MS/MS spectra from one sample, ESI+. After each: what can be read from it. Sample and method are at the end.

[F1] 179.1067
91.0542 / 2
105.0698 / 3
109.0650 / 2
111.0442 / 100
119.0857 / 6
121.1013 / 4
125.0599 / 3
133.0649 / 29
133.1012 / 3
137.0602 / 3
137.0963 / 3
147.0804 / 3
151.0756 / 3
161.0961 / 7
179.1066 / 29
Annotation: Ion formula C11H15O2+; adduct and structure open. (p = 1.00). Retention 189 s.
Fragment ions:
- 111.0442 = C6H7O2+ (C5H8 lost)
- 119.0857 = C9H11+ (C2H4O2 lost)
- 133.0649 = C9H9O+ (C2H6O lost)
- 161.0961 = C11H13O+ (H2O lost)
- 179.1066 = C11H15O2+ (precursor)

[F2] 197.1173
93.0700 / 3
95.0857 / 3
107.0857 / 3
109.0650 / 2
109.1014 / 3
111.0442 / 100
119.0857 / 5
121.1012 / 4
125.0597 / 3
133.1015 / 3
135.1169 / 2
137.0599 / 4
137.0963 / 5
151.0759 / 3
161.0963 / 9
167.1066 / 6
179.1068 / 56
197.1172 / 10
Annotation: Ion formula C11H17O3+; adduct and structure open. (p = 1.00). Retention 189 s.
Fragment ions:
- 111.0442 = C6H7O2+ (C5H10O lost)
- 119.0857 = C9H11+ (C2H6O3 lost)
- 161.0963 = C11H13O+ (2 H2O lost)
- 167.1066 = C10H15O2+ (CH2O lost)
- 179.1068 = C11H15O2+ (H2O lost)
- 197.1172 = C11H17O3+ (precursor)

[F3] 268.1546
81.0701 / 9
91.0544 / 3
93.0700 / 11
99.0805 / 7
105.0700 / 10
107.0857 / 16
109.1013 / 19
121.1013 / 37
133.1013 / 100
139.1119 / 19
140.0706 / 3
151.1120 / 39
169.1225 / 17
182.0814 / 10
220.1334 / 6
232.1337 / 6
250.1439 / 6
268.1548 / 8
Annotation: Ion formula C14H22NO4+; adduct and structure open. (p = 1.00). Retention 175 s.
Fragment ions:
- 81.0701 = C6H9+
- 93.0700 = C7H9+
- 99.0805 = C6H11O+
- 105.0700 = C8H9+
- 107.0857 = C8H11+
- 109.1013 = C8H13+
- 133.1013 = C10H13+
- 139.1119 = C9H15O+
- 151.1120 = C10H15O+
- 169.1225 = C10H17O2+ (C4H5NO2 lost)
- 182.0814 = C9H12NO3+ (C5H10O lost)
- 220.1334 = C13H18NO2+ (CH4O2 lost)
- 232.1337 = C14H18NO2+ (2 H2O lost)
- 250.1439 = C14H20NO3+ (H2O lost)
- 268.1548 = C14H22NO4+ (precursor)

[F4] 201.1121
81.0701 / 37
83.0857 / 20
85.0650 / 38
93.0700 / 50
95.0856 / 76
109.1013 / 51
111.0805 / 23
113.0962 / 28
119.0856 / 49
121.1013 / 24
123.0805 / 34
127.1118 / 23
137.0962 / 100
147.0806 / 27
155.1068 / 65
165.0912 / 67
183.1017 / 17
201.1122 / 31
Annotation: Ion formula C10H17O4+; adduct and structure open. (p = 1.00). Retention 185 s.
Fragment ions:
- 81.0701 = C6H9+
- 83.0857 = C6H11+
- 85.0650 = C5H9O+
- 93.0700 = C7H9+
- 95.0856 = C7H11+
- 109.1013 = C8H13+ (C2H4O4 lost)
- 111.0805 = C7H11O+ (C3H6O3 lost)
- 113.0962 = C7H13O+ (C3H4O3 lost)
- 119.0856 = C9H11+ (CH6O4 lost)
- 123.0805 = C8H11O+ (C2H6O3 lost)
- 127.1118 = C8H15O+ (C2H2O3 lost)
- 147.0806 = C10H11O+ (3 H2O lost)
- 155.1068 = C9H15O2+ (CH2O2 lost)
- 165.0912 = C10H13O2+ (2 H2O lost)
- 183.1017 = C10H15O3+ (H2O lost)
- 201.1122 = C10H17O4+ (precursor)

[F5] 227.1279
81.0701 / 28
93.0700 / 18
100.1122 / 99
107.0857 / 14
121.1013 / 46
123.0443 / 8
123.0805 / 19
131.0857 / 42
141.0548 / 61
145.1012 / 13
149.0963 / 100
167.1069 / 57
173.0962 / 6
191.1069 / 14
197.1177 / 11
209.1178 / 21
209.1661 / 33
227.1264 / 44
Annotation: Ion formula C12H19O4+; adduct and structure open. (p = 1.00). Retention 189 s.
Fragment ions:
- 81.0701 = C6H9+
- 93.0700 = C7H9+
- 107.0857 = C8H11+
- 123.0443 = C7H7O2+
- 123.0805 = C8H11O+
- 131.0857 = C10H11+ (C2H8O4 lost)
- 141.0548 = C7H9O3+ (C5H10O lost)
- 145.1012 = C11H13+ (CH6O4 lost)
- 149.0963 = C10H13O+ (C2H6O3 lost)
- 167.1069 = C10H15O2+ (C2H4O2 lost)
- 173.0962 = C12H13O+ (3 H2O lost)
- 191.1069 = C12H15O2+ (2 H2O lost)
- 197.1177 = C11H17O3+ (CH2O lost)
- 209.1178 = C12H17O3+ (H2O lost)
- 227.1264 = C12H19O4+ (precursor)

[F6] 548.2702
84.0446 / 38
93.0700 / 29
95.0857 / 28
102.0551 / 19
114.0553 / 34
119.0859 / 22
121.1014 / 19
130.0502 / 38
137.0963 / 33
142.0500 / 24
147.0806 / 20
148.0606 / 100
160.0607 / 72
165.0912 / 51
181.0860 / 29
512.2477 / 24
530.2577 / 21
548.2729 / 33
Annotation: Tentative composition C25H42NO12+. (p = 0.85). Retention 183 s.
Fragment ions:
- 84.0446 = C4H6NO+
- 93.0700 = C7H9+
- 95.0857 = C7H11+
- 102.0551 = C4H8NO2+
- 114.0553 = C5H8NO2+
- 119.0859 = C9H11+
- 130.0502 = C5H8NO3+
- 142.0500 = C6H8NO3+
- 147.0806 = C10H11O+
- 148.0606 = C5H10NO4+
- 160.0607 = C6H10NO4+
- 165.0912 = C10H13O2+
- 181.0860 = C10H13O3+
- 548.2729 = C25H42NO12+ (precursor)

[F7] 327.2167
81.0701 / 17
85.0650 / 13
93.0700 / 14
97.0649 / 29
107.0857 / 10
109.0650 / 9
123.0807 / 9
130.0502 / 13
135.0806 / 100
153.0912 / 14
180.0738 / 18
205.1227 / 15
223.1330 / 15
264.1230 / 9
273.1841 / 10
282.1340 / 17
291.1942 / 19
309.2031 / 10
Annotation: Ion formula C18H31O5+; adduct and structure open. (p = 1.00). Retention 181 s.
Fragment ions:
- 81.0701 = C6H9+
- 85.0650 = C5H9O+
- 93.0700 = C7H9+
- 97.0649 = C6H9O+
- 107.0857 = C8H11+
- 109.0650 = C7H9O+
- 123.0807 = C8H11O+
- 135.0806 = C9H11O+
- 153.0912 = C9H13O2+
- 223.1330 = C13H19O3+

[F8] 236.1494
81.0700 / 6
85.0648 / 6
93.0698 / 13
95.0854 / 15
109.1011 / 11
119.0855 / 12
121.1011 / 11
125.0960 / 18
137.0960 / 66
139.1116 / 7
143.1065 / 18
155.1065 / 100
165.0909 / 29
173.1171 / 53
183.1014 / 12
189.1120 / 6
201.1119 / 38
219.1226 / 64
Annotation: C10H22NO5+; most likely C10H18O5 as [M+NH4]+. No structure assigned. (p = 1.00). Retention 185 s.
Fragment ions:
- 81.0700 = C6H9+
- 85.0648 = C5H9O+
- 93.0698 = C7H9+
- 95.0854 = C7H11+
- 109.1011 = C8H13+
- 119.0855 = C9H11+
- 125.0960 = C8H13O+
- 139.1116 = C9H15O+ (CH7NO4 lost)
- 143.1065 = C8H15O2+ (C2H7NO3 lost)
- 155.1065 = C9H15O2+ (CH7NO3 lost)
- 165.0909 = C10H13O2+ (H9NO3 lost)
- 173.1171 = C9H17O3+ (CH5NO2 lost)
- 183.1014 = C10H15O3+ (2 H2O + NH3 lost)
- 189.1120 = C9H17O4+ (CH5NO lost)
- 201.1119 = C10H17O4+ (H2O + NH3 lost)
- 219.1226 = C10H19O5+ (NH3 lost)

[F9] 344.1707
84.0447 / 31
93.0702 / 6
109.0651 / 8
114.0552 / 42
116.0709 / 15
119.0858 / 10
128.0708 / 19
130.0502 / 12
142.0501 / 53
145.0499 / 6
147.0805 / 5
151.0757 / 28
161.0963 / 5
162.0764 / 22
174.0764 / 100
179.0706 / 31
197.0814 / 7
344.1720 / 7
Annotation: Tentative composition C16H26NO7+. (p = 0.90). Retention 174 s.
Fragment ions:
- 84.0447 = C4H6NO+
- 93.0702 = C7H9+
- 109.0651 = C7H9O+
- 114.0552 = C5H8NO2+
- 116.0709 = C5H10NO2+
- 119.0858 = C9H11+
- 128.0708 = C6H10NO2+
- 130.0502 = C5H8NO3+
- 142.0501 = C6H8NO3+
- 145.0499 = C6H9O4+
- 147.0805 = C10H11O+
- 151.0757 = C9H11O2+
- 161.0963 = C11H13O+
- 162.0764 = C6H12NO4+
- 174.0764 = C7H12NO4+
- 179.0706 = C10H11O3+
- 197.0814 = C10H13O4+
- 344.1720 = C16H26NO7+ (precursor)

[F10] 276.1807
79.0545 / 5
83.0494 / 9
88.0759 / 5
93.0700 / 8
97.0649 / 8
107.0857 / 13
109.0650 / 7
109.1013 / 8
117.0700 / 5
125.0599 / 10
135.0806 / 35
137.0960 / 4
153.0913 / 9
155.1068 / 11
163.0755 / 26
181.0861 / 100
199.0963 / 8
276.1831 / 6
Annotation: C13H26NO5+; most likely C13H22O5 as [M+NH4]+. No structure assigned. (p = 0.98). Retention 193 s.
Fragment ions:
- 79.0545 = C6H7+
- 83.0494 = C5H7O+
- 93.0700 = C7H9+
- 97.0649 = C6H9O+
- 107.0857 = C8H11+
- 109.0650 = C7H9O+
- 109.1013 = C8H13+
- 117.0700 = C9H9+
- 125.0599 = C7H9O2+
- 135.0806 = C9H11O+
- 155.1068 = C9H15O2+
- 163.0755 = C10H11O2+
- 181.0861 = C10H13O3+ (C3H13NO2 lost)
- 199.0963 = C10H15O4+ (C3H11NO lost)
- 276.1831 = C13H26NO5+ (precursor)

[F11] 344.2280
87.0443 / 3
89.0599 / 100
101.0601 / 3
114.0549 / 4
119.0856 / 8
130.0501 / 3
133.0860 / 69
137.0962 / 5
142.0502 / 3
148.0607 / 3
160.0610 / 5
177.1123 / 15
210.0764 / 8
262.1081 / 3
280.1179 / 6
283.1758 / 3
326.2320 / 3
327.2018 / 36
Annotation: C14H30O8, seen as [M+NH4]+; assigned to heptaethylene glycol, OCCOCCOCCOCCOCCOCCOCCO. Likely class: Organooxygen compounds. (p = 0.92). Retention 191 s.
Fragment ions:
- 89.0599 = C4H9O2+ (*CCOCCO)
- 119.0856 = C9H11+
- 133.0860 = C6H13O3+ (*CCOCCOCCO)
- 160.0610 = C6H10NO4+
- 177.1123 = C8H17O4+ (*CCOCCOCCOCCO)
- 327.2018 = C14H31O8+ (NH3 lost)
Chance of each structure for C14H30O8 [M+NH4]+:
- heptaethylene glycol, OCCOCCOCCOCCOCCOCCOCCO: 92%
- other: 8%

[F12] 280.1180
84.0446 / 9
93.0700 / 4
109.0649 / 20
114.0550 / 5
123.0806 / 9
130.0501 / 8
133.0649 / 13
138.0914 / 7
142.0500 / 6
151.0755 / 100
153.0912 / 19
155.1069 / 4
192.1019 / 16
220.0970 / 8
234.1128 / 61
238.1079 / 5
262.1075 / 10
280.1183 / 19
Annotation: Ion formula C14H18NO5+; adduct and structure open. Likely class: Carboxylic acids and derivatives. (p = 1.00). Retention 193 s.
Fragment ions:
- 84.0446 = C4H6NO+
- 109.0649 = C7H9O+
- 114.0550 = C5H8NO2+
- 123.0806 = C8H11O+
- 130.0501 = C5H8NO3+
- 133.0649 = C9H9O+
- 138.0914 = C8H12NO+
- 142.0500 = C6H8NO3+
- 151.0755 = C9H11O2+
- 153.0912 = C9H13O2+
- 155.1069 = C9H15O2+
- 192.1019 = C11H14NO2+ (C3H4O3 lost)
- 220.0970 = C12H14NO3+ (C2H4O2 lost)
- 234.1128 = C13H16NO3+ (CH2O2 lost)
- 238.1079 = C12H16NO4+ (C2H2O lost)
- 262.1075 = C14H16NO4+ (H2O lost)
- 280.1183 = C14H18NO5+ (precursor)

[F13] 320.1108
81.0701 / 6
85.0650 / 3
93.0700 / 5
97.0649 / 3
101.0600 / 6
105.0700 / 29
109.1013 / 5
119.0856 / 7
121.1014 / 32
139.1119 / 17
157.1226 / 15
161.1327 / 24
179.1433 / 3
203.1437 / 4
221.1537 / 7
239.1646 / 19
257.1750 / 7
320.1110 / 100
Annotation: Ion formula C14H19NNaO6+; adduct and structure open. Likely class: Carboxylic acids and derivatives. Another ion of the same compound would help confirm this. (p = 0.98). Retention 178 s.
Fragment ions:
- 81.0701 = C6H9+
- 85.0650 = C5H9O+
- 93.0700 = C7H9+
- 97.0649 = C6H9O+
- 101.0600 = C5H9O2+
- 105.0700 = C8H9+
- 109.1013 = C8H13+
- 119.0856 = C9H11+
- 139.1119 = C9H15O+
- 157.1226 = C9H17O2+
- 161.1327 = C12H17+
- 179.1433 = C12H19O+
- 320.1110 = C14H19NNaO6+ (precursor)

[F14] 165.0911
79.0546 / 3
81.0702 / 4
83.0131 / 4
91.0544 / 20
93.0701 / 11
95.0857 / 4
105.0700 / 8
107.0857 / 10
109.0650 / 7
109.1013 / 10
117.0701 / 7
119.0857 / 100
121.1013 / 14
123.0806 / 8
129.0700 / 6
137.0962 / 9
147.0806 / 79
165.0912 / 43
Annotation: Ion formula C10H13O2+; adduct and structure open. (p = 1.00) Co-elutes with F8, which gives this ion as a fragment: possibly formed in the source. Retention 187 s.
Fragment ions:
- 81.0702 = C6H9+ (C4H4O2 lost)
- 91.0544 = C7H7+ (C3H6O2 lost)
- 93.0701 = C7H9+ (C3H4O2 lost)
- 95.0857 = C7H11+ (C3H2O2 lost)
- 105.0700 = C8H9+ (C2H4O2 lost)
- 107.0857 = C8H11+ (C2H2O2 lost)
- 109.0650 = C7H9O+ (C3H4O lost)
- 109.1013 = C8H13+ (C2O2 lost)
- 117.0701 = C9H9+ (CH4O2 lost)
- 119.0857 = C9H11+ (CH2O2 lost)
- 123.0806 = C8H11O+ (C2H2O lost)
- 129.0700 = C10H9+ (2 H2O lost)
- 147.0806 = C10H11O+ (H2O lost)
- 165.0912 = C10H13O2+ (precursor)

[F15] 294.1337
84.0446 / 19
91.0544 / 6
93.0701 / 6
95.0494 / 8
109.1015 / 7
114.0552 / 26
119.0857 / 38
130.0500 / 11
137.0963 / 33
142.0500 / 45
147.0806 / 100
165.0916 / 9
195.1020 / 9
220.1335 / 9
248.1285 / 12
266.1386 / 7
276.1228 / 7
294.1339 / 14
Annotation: Ion formula C15H20NO5+; adduct and structure open. Likely class: Carboxylic acids and derivatives. (p = 1.00). Retention 180 s.
Fragment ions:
- 84.0446 = C4H6NO+
- 91.0544 = C7H7+
- 93.0701 = C7H9+
- 95.0494 = C6H7O+
- 109.1015 = C8H13+
- 114.0552 = C5H8NO2+
- 119.0857 = C9H11+
- 130.0500 = C5H8NO3+
- 142.0500 = C6H8NO3+
- 147.0806 = C10H11O+
- 165.0916 = C10H13O2+
- 195.1020 = C11H15O3+ (C4H5NO2 lost)
- 220.1335 = C13H18NO2+ (C2H2O3 lost)
- 248.1285 = C14H18NO3+ (CH2O2 lost)
- 266.1386 = C14H20NO4+ (CO lost)
- 276.1228 = C15H18NO4+ (H2O lost)
- 294.1339 = C15H20NO5+ (precursor)

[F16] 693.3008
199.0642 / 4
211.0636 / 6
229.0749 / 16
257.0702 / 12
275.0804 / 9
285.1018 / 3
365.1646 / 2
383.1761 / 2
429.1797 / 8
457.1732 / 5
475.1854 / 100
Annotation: Unassigned. Retention 188 s.

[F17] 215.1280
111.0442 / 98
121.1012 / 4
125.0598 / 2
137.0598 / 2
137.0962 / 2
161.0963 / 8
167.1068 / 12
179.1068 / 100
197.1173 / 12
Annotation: Ion formula C11H19O4+; adduct and structure open. (p = 0.97). Retention 188 s.
Fragment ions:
- 111.0442 = C6H7O2+
- 161.0963 = C11H13O+ (3 H2O lost)
- 167.1068 = C10H15O2+ (CH4O2 lost)
- 179.1068 = C11H15O2+ (2 H2O lost)
- 197.1173 = C11H17O3+ (H2O lost)

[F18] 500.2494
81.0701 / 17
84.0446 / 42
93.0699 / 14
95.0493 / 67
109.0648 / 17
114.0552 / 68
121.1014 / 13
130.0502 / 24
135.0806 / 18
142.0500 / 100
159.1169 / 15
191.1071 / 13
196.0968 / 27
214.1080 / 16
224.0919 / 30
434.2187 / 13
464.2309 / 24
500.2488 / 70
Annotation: Tentative composition C24H38NO10+. (p = 0.87). Retention 176 s.
Fragment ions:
- 81.0701 = C6H9+
- 93.0699 = C7H9+
- 95.0493 = C6H7O+
- 109.0648 = C7H9O+
- 135.0806 = C9H11O+
- 159.1169 = C12H15+
- 191.1071 = C12H15O2+
- 196.0968 = C10H14NO3+
- 214.1080 = C10H16NO4+
- 224.0919 = C11H14NO4+
- 434.2187 = C23H32NO7+ (CH6O3 lost)
- 500.2488 = C24H38NO10+ (precursor)

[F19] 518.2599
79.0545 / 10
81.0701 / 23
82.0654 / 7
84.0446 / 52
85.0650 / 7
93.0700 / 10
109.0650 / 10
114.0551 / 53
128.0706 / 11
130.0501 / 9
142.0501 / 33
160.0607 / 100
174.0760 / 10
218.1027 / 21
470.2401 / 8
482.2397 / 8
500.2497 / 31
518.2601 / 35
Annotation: Tentative composition C24H40NO11+. (p = 0.83). Retention 178 s.
Fragment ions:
- 79.0545 = C6H7+
- 81.0701 = C6H9+
- 82.0654 = C5H8N+
- 84.0446 = C4H6NO+
- 85.0650 = C5H9O+
- 93.0700 = C7H9+
- 109.0650 = C7H9O+
- 114.0551 = C5H8NO2+
- 128.0706 = C6H10NO2+
- 130.0501 = C5H8NO3+
- 142.0501 = C6H8NO3+
- 160.0607 = C6H10NO4+
- 174.0760 = C7H12NO4+
- 218.1027 = C9H16NO5+
- 470.2401 = C23H36NO9+ (CH4O2 lost)
- 482.2397 = C24H36NO9+ (2 H2O lost)
- 500.2497 = C24H38NO10+ (H2O lost)
- 518.2601 = C24H40NO11+ (precursor)

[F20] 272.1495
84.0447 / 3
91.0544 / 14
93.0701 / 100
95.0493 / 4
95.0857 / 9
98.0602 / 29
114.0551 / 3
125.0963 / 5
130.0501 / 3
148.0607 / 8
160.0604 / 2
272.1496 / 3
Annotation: Ion formula C13H22NO5+; adduct and structure open. Likely class: Carboxylic acids and derivatives. (p = 1.00). Retention 174 s.
Fragment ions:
- 91.0544 = C7H7+
- 93.0701 = C7H9+
- 95.0857 = C7H11+
- 98.0602 = C5H8NO+
- 125.0963 = C8H13O+
- 148.0607 = C5H10NO4+
- 272.1496 = C13H22NO5+ (precursor)

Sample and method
Acquired on: Q Exactive
This injection: run type: standard; method: Q Exactive; material: 7'-COOH-L-NGG
Project: 220420 PcuspJA EnvMetabOrbi
Tags: Ocean
Repository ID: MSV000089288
